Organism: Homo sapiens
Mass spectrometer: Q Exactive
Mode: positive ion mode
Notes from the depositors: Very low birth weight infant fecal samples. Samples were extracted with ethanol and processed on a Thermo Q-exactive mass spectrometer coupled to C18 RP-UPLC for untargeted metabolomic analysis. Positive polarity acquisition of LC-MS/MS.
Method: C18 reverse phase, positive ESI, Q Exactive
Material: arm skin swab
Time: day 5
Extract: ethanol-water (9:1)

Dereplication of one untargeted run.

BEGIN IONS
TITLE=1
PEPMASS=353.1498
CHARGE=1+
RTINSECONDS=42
56.965 34
58.016 23
140.068 41
161.199 30
189.044 53
191.059 380 C10H9NO3+•
209.070 127 C13H9N2O+ (C7H12O3 lost)
219.054 999
220.058 44
225.057 38
237.065 154 C14H9N2O2+ (C6H12O2 lost)
307.143 156 C19H19N2O2+ (CH2O2 lost)
END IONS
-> C20H21N2O4+ fits the precursor and fragments; [M+H]+ of C20H20N2O4. Structure not assigned.

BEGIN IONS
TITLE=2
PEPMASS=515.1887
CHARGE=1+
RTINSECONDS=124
129.912 18
149.059 18 C9H9O2+
158.947 20
176.061 20 C14H8+•
181.049 104 C9H9O4+
224.862 19
515.189 999 C25H32NaO10+ (precursor)
END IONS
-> Ion C25H32NaO10+, likely [M+Na]+ of C25H32O10; structure open. Another ion of the same compound would help confirm this.

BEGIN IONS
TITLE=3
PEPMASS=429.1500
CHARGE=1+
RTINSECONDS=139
73.029 58 C3H5O2+
80.055 40
87.044 52 C4H7O2+
89.060 241 C4H9O2+
102.068 41
103.039 41 C4H7O3+
124.081 22
133.086 118 C6H13O3+
177.112 34
217.047 50 C10H10NaO4+
232.071 999 C11H13NaO4+•
233.075 138
240.061 34
259.046 24
412.119 60
429.152 783 C21H26NaO8+ (precursor)
END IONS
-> Ion C21H26NaO8+, likely [M+Na]+ of C21H26O8; structure open.
Structure candidates for C21H26O8 [M+Na]+, most likely first: 0.45 COc1cc(C(O)C(CO)Oc2c(OC)cc(C=CCO)cc2OC)ccc1O | 0.03 COc1cc(C(O)C(C)Oc2c(OC)cc(C=CCO)cc2OC)cc(O)c1O (in silico) | 0.52 not listed

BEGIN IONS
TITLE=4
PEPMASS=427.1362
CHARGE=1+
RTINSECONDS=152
59.050 41 C3H7O+
83.049 30 C5H7O+
85.065 44 C5H9O+
87.044 188 C4H7O2+
89.060 184 C4H9O2+
97.065 40 C6H9O+
99.044 124 C5H7O2+
101.060 41 C5H9O2+
107.086 78 C8H11+
109.065 76 C7H9O+
113.060 35 C6H9O2+
123.080 81 C8H11O+
125.059 33 C7H9O2+
125.096 72 C8H13O+
127.075 73 C7H11O2+
133.086 84 C6H13O3+
149.060 80 C9H9O2+
153.091 77 C9H13O2+
163.076 40 C10H11O2+
183.102 42 C10H15O3+
230.055 272 C11H11NaO4+•
427.137 999 C21H24NaO8+ (precursor)
END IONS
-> Ion C21H24NaO8+, likely [M+Na]+ of C21H24O8; structure open.
Structure candidates for C21H24O8 [M+Na]+, most likely first: 0.07 COC(=O)C=Cc1ccc(OC(CO)C(O)c2ccc(O)c(OC)c2)c(OC)c1 | 0.05 armaosigenin, COc1cc(C(O)C(CO)Oc2c(OC)cc(C=CC=O)cc2OC)ccc1O | 0.88 not listed

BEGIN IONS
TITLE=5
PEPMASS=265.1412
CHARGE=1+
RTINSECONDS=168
59.050 115 C3H7O+
85.065 80 C5H9O+ (C8H13NaO3 lost)
87.044 819 C4H7O2+ (C9H15NaO2 lost)
93.070 105 C7H9+ (C6H13NaO4 lost)
95.086 81 C7H11+ (C6H11NaO4 lost)
97.065 81 C6H9O+ (C7H13NaO3 lost)
99.044 121 C5H7O2+ (C8H15NaO2 lost)
99.081 82 C6H11O+ (C7H11NaO3 lost)
107.086 89 C8H11+ (C5H11NaO4 lost)
109.065 133 C7H9O+ (C6H13NaO3 lost)
113.000 127
121.065 82 C8H9O+ (C5H13NaO3 lost)
121.102 153 C9H13+ (C4H9NaO4 lost)
123.042 94 C5H8NaO2+ (C8H14O2 lost)
133.101 82 C10H13+ (C3H9NaO4 lost)
137.096 82 C9H13O+ (C4H9NaO3 lost)
173.060 113
205.085 103
205.123 88 C13H17O2+ (H5NaO2 lost)
247.133 111
247.170 84
265.141 999 C13H22NaO4+ (precursor)
END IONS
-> The ion is C13H22NaO4+. Another ion of the same compound would help confirm this.
